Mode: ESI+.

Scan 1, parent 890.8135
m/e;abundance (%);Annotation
93.0698;15;C7H9+
95.0854;100;C7H11+
96.0887;15;
97.1010;49;C7H13+
107.0853;16;C8H11+
109.1010;65;C8H13+
111.1165;24;C8H15+
121.1009;43;C9H13+
123.1165;32;C9H15+
135.1164;38;C10H15+
137.1320;13;C10H17+
149.1319;18;C11H17+
151.1476;10;C11H19+
265.2519;20;C18H33O+
578.5197;10;
591.5324;23;C38H71O4+
592.5362;51;
604.5361;13;
-> Lipid: TG 53:2 (C56H104O6, [M+NH4]+). Elutes at 4286 s.

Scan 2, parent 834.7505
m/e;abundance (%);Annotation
95.0854;40;C7H11+
97.1010;21;C7H13+
109.1010;28;C8H13+
121.1009;21;C9H13+
123.1166;19;C9H15+
135.1165;23;C10H15+
137.1322;12;C10H17+
184.0727;44;
237.2204;15;C16H29O+
265.2518;13;C18H33O+
535.4700;72;C34H63O4+
537.4855;20;C34H65O4+
549.4857;64;C35H65O4+
561.4858;53;C36H65O4+
563.5015;100;C36H67O4+
575.5014;46;C37H67O4+
577.5175;14;C37H69O4+
589.5164;25;C38H69O4+
-> Lipid: TG 49:2 (C52H96O6, [M+NH4]+). Elutes at 4202 s.

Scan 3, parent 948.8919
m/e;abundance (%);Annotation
95.0853;44;C7H11+
97.1009;17;C7H13+
109.1010;37;C8H13+
111.1165;18;C8H15+
123.1166;25;C9H15+
135.1163;16;C10H15+
137.1320;14;C10H17+
184.0728;100;
311.2934;88;C20H39O2+
564.6424;33;C39H82N+
593.5466;47;C38H73O4+
621.5705;14;
633.5789;58;C41H77O4+
647.5945;78;C42H79O4+
648.5989;15;
649.6080;46;C42H81O4+
664.6183;14;C42H82NO4+
675.6250;46;C44H83O4+
-> Formula only (level 4): ion C60H118NO6+; adduct uncertain. Elutes at 4363 s.

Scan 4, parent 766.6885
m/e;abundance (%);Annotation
95.0854;35;C7H11+
97.1010;14;C7H13+
109.1009;25;C8H13+
111.1165;10;C8H15+
121.1008;11;C9H13+
123.1166;15;C9H15+
135.1163;11;C10H15+
137.1321;9;C10H17+
155.1425;8;C10H19O+
211.2048;18;C14H27O+
265.2519;11;C18H33O+
467.4081;68;C29H55O4+
493.4232;51;C31H57O4+
495.4393;49;C31H59O4+
521.4550;100;C33H61O4+
523.4705;13;C33H63O4+
549.4855;35;C35H65O4+
577.5173;30;C37H69O4+
-> triacylglycerol; TG 44:1; C47H88O6; [M+NH4]+. Elutes at 4116 s.

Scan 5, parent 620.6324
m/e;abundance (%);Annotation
95.0855;12;C7H11+
97.1011;4;
109.1011;7;C8H13+
123.1167;4;
282.3150;17;C19H40N+
298.3098;100;C19H40NO+
326.3409;20;C21H44NO+
338.3774;72;C23H48N+
354.3722;97;C23H48NO+
364.3932;10;C25H50N+
382.4036;61;C25H52NO+
-> Composition C41H82NO2+; not identified further. Elutes at 4238 s.

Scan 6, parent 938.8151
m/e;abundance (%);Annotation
91.0541;45;C7H7+
93.0697;46;C7H9+
95.0854;100;C7H11+
97.1010;38;C7H13+
105.0697;36;C8H9+
107.0853;33;C8H11+
109.1010;71;C8H13+
117.0695;34;C9H9+
119.0853;39;C9H11+
121.1008;61;C9H13+
123.1165;31;C9H15+
131.0852;51;C10H11+
133.1008;27;C10H13+
135.1164;43;C10H15+
145.1007;32;C11H13+
159.1163;28;C12H15+
201.1631;22;C15H21+
591.5333;37;C38H71O4+
-> Lipid: TG 57:6 (C60H104O6, [M+NH4]+). Only the total of carbons and double bonds is known. Elutes at 4249 s.

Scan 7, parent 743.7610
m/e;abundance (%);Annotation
95.0854;67;C7H11+
97.1010;44;C7H13+
109.1010;95;C8H13+
111.1165;41;C8H15+
113.0595;52;C6H9O2+
121.1007;25;C9H13+
123.1166;100;C9H15+
125.1320;22;C9H17+
135.1164;19;C10H15+
137.0957;29;C9H13O+
137.1320;71;C10H17+
151.1113;24;C10H15O+
151.1476;57;C11H19+
155.1062;42;C9H15O2+
165.1634;29;C12H21+
169.1217;18;C10H17O2+
179.1420;22;C12H19O+
725.7538;26;C51H97O+
-> C51H99O2+ fits the precursor and fragments; [M+H]+ of C51H98O2. Structure not assigned. Elutes at 4215 s.

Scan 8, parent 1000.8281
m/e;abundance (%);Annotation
91.0541;78;C7H7+
93.0697;64;C7H9+
95.0853;95;C7H11+
105.0696;62;C8H9+
107.0853;44;C8H11+
109.1009;57;C8H13+
117.0695;55;C9H9+
119.0852;67;C9H11+
121.1008;60;C9H13+
131.0851;83;C10H11+
133.1007;57;C10H13+
135.1163;41;C10H15+
145.1006;60;C11H13+
173.1318;39;C13H17+
184.0726;54;
201.1627;35;C15H21+
651.5319;34;C43H71O4+
653.5483;100;C43H73O4+
-> [M+NH4]+ of TG 62:10, C65H106O6 (rule-based lipid annotation). Sum composition; the individual chains are not resolved. Elutes at 4219 s.

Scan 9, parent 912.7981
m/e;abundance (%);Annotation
91.0542;28;C7H7+
95.0855;74;C7H11+
97.1011;29;C7H13+
105.0697;23;C8H9+
109.1010;55;C8H13+
119.0853;33;C9H11+
121.1009;33;C9H13+
123.1167;33;C9H15+
131.0853;31;C10H11+
133.1010;27;C10H13+
135.1165;25;C10H15+
145.1008;22;C11H13+
203.1789;24;C15H23+
313.2513;22;C22H33O+
565.5173;100;C36H69O4+
591.5333;73;C38H71O4+
625.5178;58;C41H69O4+
639.5336;50;C42H71O4+
-> [M+NH4]+ of TG 55:5, C58H102O6 (rule-based lipid annotation). Sum composition; the individual chains are not resolved. Elutes at 4245 s.

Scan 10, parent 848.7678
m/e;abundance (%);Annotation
95.0853;21;C7H11+
97.1009;9;C7H13+
109.1009;14;C8H13+
121.1008;8;C9H13+
123.1164;11;C9H15+
135.1164;8;C10H15+
137.1320;7;C10H17+
237.2204;6;C16H29O+
239.2360;14;C16H31O+
263.2358;7;C18H31O+
265.2517;6;C18H33O+
313.2728;10;C19H37O3+
547.4701;8;C35H63O4+
549.4851;35;C35H65O4+
551.5015;47;C35H67O4+
575.5009;100;C37H67O4+
577.5166;38;C37H69O4+
603.5327;7;C39H71O4+
-> triacylglycerol; TG 50:2; C53H98O6; [M+NH4]+. Sum composition; the individual chains are not resolved. Elutes at 4242 s.

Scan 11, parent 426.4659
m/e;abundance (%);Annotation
338.3774;100;C23H48N+
339.3852;4;
340.3928;9;C23H50N+
356.3878;75;C23H50NO+
382.4395;4;C26H56N+
426.4661;56;precursor
-> Composition C28H60NO+; not identified further. Likely class: Organonitrogen compounds. Elutes at 4082 s.

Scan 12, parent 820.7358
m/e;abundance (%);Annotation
95.0854;18;C7H11+
97.1010;8;C7H13+
109.1009;13;C8H13+
111.1166;6;C8H15+
121.1008;11;C9H13+
123.1165;10;C9H15+
135.1164;11;C10H15+
137.1320;6;C10H17+
184.0726;8;
211.2049;7;C14H27O+
219.2097;5;C16H27+
237.2206;15;C16H29O+
265.2518;8;C18H33O+
521.4547;55;C33H61O4+
547.4697;32;C35H63O4+
549.4854;100;C35H65O4+
575.5009;42;C37H67O4+
577.5162;5;C37H69O4+
-> Level 3: TG 48:2 | C51H94O6 | [M+NH4]+. Only the total of carbons and double bonds is known. Elutes at 4172 s.

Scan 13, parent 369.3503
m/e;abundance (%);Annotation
95.0853;6;C7H11+
109.1009;7;C8H13+
123.1165;4;C9H15+
135.1163;11;C10H15+
147.1163;15;C11H15+
149.1319;6;C11H17+
161.1319;13;C12H17+
175.1474;6;C13H19+
189.1630;4;C14H21+
203.1785;4;C15H23+
215.1783;5;C16H23+
233.2254;4;C17H29+
243.2099;6;C18H27+
257.2255;4;C19H29+
259.2409;6;C19H31+
273.2567;4;C20H33+
287.2722;4;C21H35+
369.3504;100;precursor
-> Composition C27H45+; not identified further. Likely class: Steroids and steroid derivatives. Elutes at 4321 s.

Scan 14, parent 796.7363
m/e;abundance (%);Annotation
95.0854;19;C7H11+
97.1009;8;C7H13+
109.1009;17;C8H13+
111.1164;6;C8H15+
123.1163;10;C9H15+
137.1321;6;C10H17+
184.0727;30;
211.2049;8;C14H27O+
239.2360;14;C16H31O+
495.4380;6;C31H59O4+
509.4540;5;C32H61O4+
523.4698;100;C33H63O4+
537.4855;23;C34H65O4+
551.5017;52;C35H67O4+
740.6079;4;
-> Level 3: TG 46:0 | C49H94O6 | [M+NH4]+. Elutes at 4213 s.

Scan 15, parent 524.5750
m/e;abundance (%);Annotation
268.2993;24;C18H38N+
272.2942;3;
282.3149;100;C19H40N+
286.3095;4;C18H40NO+
296.3304;20;C20H42N+
300.3252;6;C19H42NO+
352.3928;4;C24H50N+
394.4400;3;
436.4866;18;C30H62N+
506.5644;8;C35H72N+
524.5746;56;precursor
-> Likely formula C35H74NO ([M]+, ion C35H74NO+). Likely class: Organonitrogen compounds. Elutes at 4300 s.

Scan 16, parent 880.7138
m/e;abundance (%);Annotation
95.0854;33;C7H11+
109.1009;22;C8H13+
121.1008;17;C9H13+
123.1164;15;C9H15+
135.1163;14;C10H15+
184.0727;100;C5H15NO4P+
339.2884;15;C21H39O3+
523.4484;15;C29H64O5P+
524.4518;13;
526.4675;16;
543.4756;19;C36H63O3+
544.4788;21;
597.4857;28;C32H70O7P+
598.4891;38;
599.5015;39;C39H67O4+
600.5048;67;
616.4983;14;
862.7274;14;
-> [M+H]+ of PC O-44:4, C52H98NO7P (rule-based lipid annotation). Sum composition; the individual chains are not resolved. Elutes at 4153 s.

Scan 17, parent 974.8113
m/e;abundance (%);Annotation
91.0541;50;C7H7+
93.0698;55;C7H9+
95.0854;78;C7H11+
105.0697;43;C8H9+
107.0854;43;C8H11+
109.1010;52;C8H13+
117.0696;33;C9H9+
119.0853;50;C9H11+
121.1009;63;C9H13+
131.0853;53;C10H11+
133.1009;41;C10H13+
135.1165;48;C10H15+
145.1008;39;C11H13+
184.0728;34;
625.5178;32;C41H69O4+
627.5333;100;C41H71O4+
651.5331;65;C43H71O4+
675.5323;47;C45H71O4+
-> triacylglycerol; TG 60:9; C63H104O6; [M+NH4]+. Only the total of carbons and double bonds is known. Elutes at 4203 s.

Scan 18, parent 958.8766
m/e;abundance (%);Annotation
95.0854;32;C7H11+
97.1011;22;C7H13+
107.0854;6;C8H11+
109.1010;23;C8H13+
111.1167;12;C8H15+
121.1009;19;C9H13+
123.1166;14;C9H15+
135.1165;21;C10H15+
137.1321;6;C10H17+
149.1321;12;C11H17+
237.2207;7;C16H29O+
265.2521;16;C18H33O+
293.2833;19;C20H37O+
321.3143;15;C22H41O+
603.5333;63;C39H71O4+
631.5645;100;C41H75O4+
659.5958;89;C43H79O4+
687.6267;44;C45H83O4+
-> Lipid: TG 58:3 (C61H112O6, [M+NH4]+). Only the total of carbons and double bonds is known. Elutes at 4340 s.

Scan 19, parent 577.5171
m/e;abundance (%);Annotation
93.0698;5;C7H9+
95.0855;50;C7H11+
97.1011;26;C7H13+
107.0854;5;C8H11+
109.1010;35;C8H13+
111.1167;12;C8H15+
121.1009;18;C9H13+
123.1166;19;C9H15+
135.1165;19;C10H15+
137.1321;9;C10H17+
149.1321;9;C11H17+
151.1477;6;C11H19+
163.1478;4;C12H19+
165.1633;5;C12H21+
239.2364;15;C16H31O+
247.2413;10;C18H31+
265.2520;21;C18H33O+
577.5180;100;precursor
-> Composition C37H69O4+; not identified further. Likely class: Glycerolipids. Elutes at 4266 s.

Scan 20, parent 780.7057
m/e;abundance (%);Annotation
95.0853;36;C7H11+
97.1010;15;C7H13+
109.1009;30;C8H13+
121.1008;19;C9H13+
123.1165;23;C9H15+
135.1163;17;C10H15+
184.0727;29;
285.2415;16;C17H33O3+
481.4229;30;C30H57O4+
495.4390;22;C31H59O4+
507.4391;56;C32H59O4+
509.4543;100;C32H61O4+
521.4545;75;C33H61O4+
523.4700;26;C33H63O4+
535.4697;86;C34H63O4+
537.4857;24;C34H65O4+
549.4847;23;C35H65O4+
563.5013;16;C36H67O4+
-> [M+NH4]+ of TG 45:1, C48H90O6 (rule-based lipid annotation). Only the total of carbons and double bonds is known. Elutes at 4150 s.

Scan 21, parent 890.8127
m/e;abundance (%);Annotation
95.0854;29;C7H11+
97.1011;15;C7H13+
109.1010;19;C8H13+
111.1165;8;C8H15+
121.1010;12;C9H13+
123.1166;11;C9H15+
135.1165;12;C10H15+
149.1321;7;C11H17+
265.2520;18;C18H33O+
563.5012;8;C36H67O4+
577.5173;21;C37H69O4+
589.5173;34;C38H69O4+
591.5333;100;C38H71O4+
593.5477;8;C38H73O4+
603.5329;33;C39H71O4+
605.5482;30;C39H73O4+
617.5480;25;C40H73O4+
619.5642;7;C40H75O4+
-> Lipid: TG 53:2 (C56H104O6, [M+NH4]+). Elutes at 4294 s.

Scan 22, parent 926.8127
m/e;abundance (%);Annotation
91.0542;29;C7H7+
95.0854;63;C7H11+
97.1011;26;C7H13+
105.0697;24;C8H9+
109.1010;41;C8H13+
119.0854;29;C9H11+
121.1010;26;C9H13+
123.1166;25;C9H15+
131.0853;28;C10H11+
133.1008;27;C10H13+
203.1788;41;C15H23+
313.2510;21;C22H33O+
339.2887;25;C21H39O3+
341.3041;43;C21H41O3+
579.5330;100;C37H71O4+
605.5482;93;C39H73O4+
625.5176;76;C41H69O4+
653.5485;54;C43H73O4+
-> Level 3: TG 56:5 | C59H104O6 | [M+NH4]+. Elutes at 4275 s.

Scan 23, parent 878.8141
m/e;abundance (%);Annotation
95.0854;28;C7H11+
97.1011;14;C7H13+
109.1010;23;C8H13+
111.1167;9;C8H15+
121.1009;9;C9H13+
123.1166;14;C9H15+
135.1162;9;C10H15+
137.1321;9;C10H17+
184.0728;20;
239.2361;15;C16H31O+
265.2520;16;C18H33O+
267.2675;8;C18H35O+
341.3045;8;C21H41O3+
551.5011;6;C35H67O4+
577.5175;100;C37H69O4+
579.5321;91;C37H71O4+
605.5477;84;C39H73O4+
607.5641;13;C39H75O4+
-> Lipid: TG 52:1 (C55H104O6, [M+NH4]+). Elutes at 4325 s.

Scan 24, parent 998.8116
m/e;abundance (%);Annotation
91.0541;56;C7H7+
93.0697;40;C7H9+
95.0853;58;C7H11+
105.0696;40;C8H9+
107.0854;34;C8H11+
109.1010;35;C8H13+
117.0695;46;C9H9+
119.0853;50;C9H11+
121.1008;38;C9H13+
131.0852;65;C10H11+
133.1007;41;C10H13+
145.1007;42;C11H13+
159.1163;37;C12H15+
184.0726;40;
201.1630;31;C15H21+
651.5318;39;C43H71O4+
653.5481;100;C43H73O4+
697.5151;34;C47H69O4+
-> Level 3: TG 62:11 | C65H104O6 | [M+NH4]+. Sum composition; the individual chains are not resolved. Elutes at 4210 s.

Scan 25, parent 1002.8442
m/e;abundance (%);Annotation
91.0539;68;C7H7+
93.0697;55;C7H9+
95.0853;100;C7H11+
105.0695;61;C8H9+
107.0851;41;C8H11+
109.1009;56;C8H13+
117.0695;43;C9H9+
119.0852;67;C9H11+
121.1008;57;C9H13+
131.0851;71;C10H11+
133.1006;58;C10H13+
135.1162;35;C10H15+
145.1005;50;C11H13+
173.1319;37;C13H17+
203.1784;40;C15H23+
653.5483;74;C43H73O4+
655.5630;67;C43H75O4+
701.5466;45;C47H73O4+
-> Lipid: TG 62:9 (C65H108O6, [M+NH4]+). Sum composition; the individual chains are not resolved. Elutes at 4254 s.

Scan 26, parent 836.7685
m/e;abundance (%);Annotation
95.0854;31;C7H11+
97.1010;15;C7H13+
109.1010;23;C8H13+
111.1167;8;C8H15+
121.1009;11;C9H13+
123.1166;14;C9H15+
135.1165;8;C10H15+
137.1321;8;C10H17+
184.0727;38;
239.2363;13;C16H31O+
265.2518;11;C18H33O+
537.4861;74;C34H65O4+
549.4858;32;C35H65O4+
551.5024;20;C35H67O4+
563.5016;100;C36H67O4+
565.5162;26;C36H69O4+
577.5170;56;C37H69O4+
591.5329;18;C38H71O4+
-> Lipid: TG 49:1 (C52H98O6, [M+NH4]+). Elutes at 4239 s.

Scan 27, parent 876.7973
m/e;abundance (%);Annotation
95.0853;20;C7H11+
97.1010;11;C7H13+
109.1009;14;C8H13+
111.1166;7;C8H15+
121.1008;11;C9H13+
123.1165;10;C9H15+
135.1164;10;C10H15+
149.1321;5;C11H17+
184.0726;6;
239.2359;7;C16H31O+
247.2413;6;C18H31+
265.2518;19;C18H33O+
549.4849;5;C35H65O4+
575.5013;15;C37H67O4+
577.5169;100;C37H69O4+
579.5309;11;C37H71O4+
603.5323;55;C39H71O4+
605.5468;11;C39H73O4+
-> triacylglycerol; TG 52:2; C55H102O6; [M+NH4]+. Sum composition; the individual chains are not resolved. Elutes at 4296 s.

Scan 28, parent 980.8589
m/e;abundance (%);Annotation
91.0542;30;C7H7+
93.0698;33;C7H9+
95.0855;100;C7H11+
97.1011;40;C7H13+
107.0854;29;C8H11+
109.1011;68;C8H13+
119.0853;30;C9H11+
121.1009;61;C9H13+
123.1166;36;C9H15+
131.0853;32;C10H11+
133.1009;30;C10H13+
135.1165;50;C10H15+
577.5178;49;C37H69O4+
605.5484;41;C39H73O4+
653.5488;40;C43H73O4+
679.5643;40;C45H75O4+
681.5801;77;C45H77O4+
707.5949;39;C47H79O4+
-> triacylglycerol; TG 60:6; C63H110O6; [M+NH4]+. Elutes at 4299 s.

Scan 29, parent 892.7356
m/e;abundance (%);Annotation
93.0698;28;C7H9+
95.0854;43;C7H11+
107.0853;27;C8H11+
109.1010;27;C8H13+
119.0853;16;C9H11+
121.1009;40;C9H13+
123.1166;14;C9H15+
133.1008;18;C10H13+
135.1164;32;C10H15+
147.1164;16;C11H15+
149.1320;19;C11H17+
161.1321;15;C12H17+
184.0728;41;
261.2204;34;C18H29O+
263.2361;15;C18H31O+
595.4703;45;C39H63O4+
597.4862;100;C39H65O4+
598.4901;14;
-> Lipid: TG 54:8 (C57H94O6, [M+NH4]+). Elutes at 4079 s.

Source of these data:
Source: Homo sapiens
MS platform: LTQ Orbitrap Velos
Sample: treatment: mock infection (control); method: lipidomics LC-MS/MS, HSST3 column, positive mode; time: 12 h; material: primary lung fibroblasts
Title: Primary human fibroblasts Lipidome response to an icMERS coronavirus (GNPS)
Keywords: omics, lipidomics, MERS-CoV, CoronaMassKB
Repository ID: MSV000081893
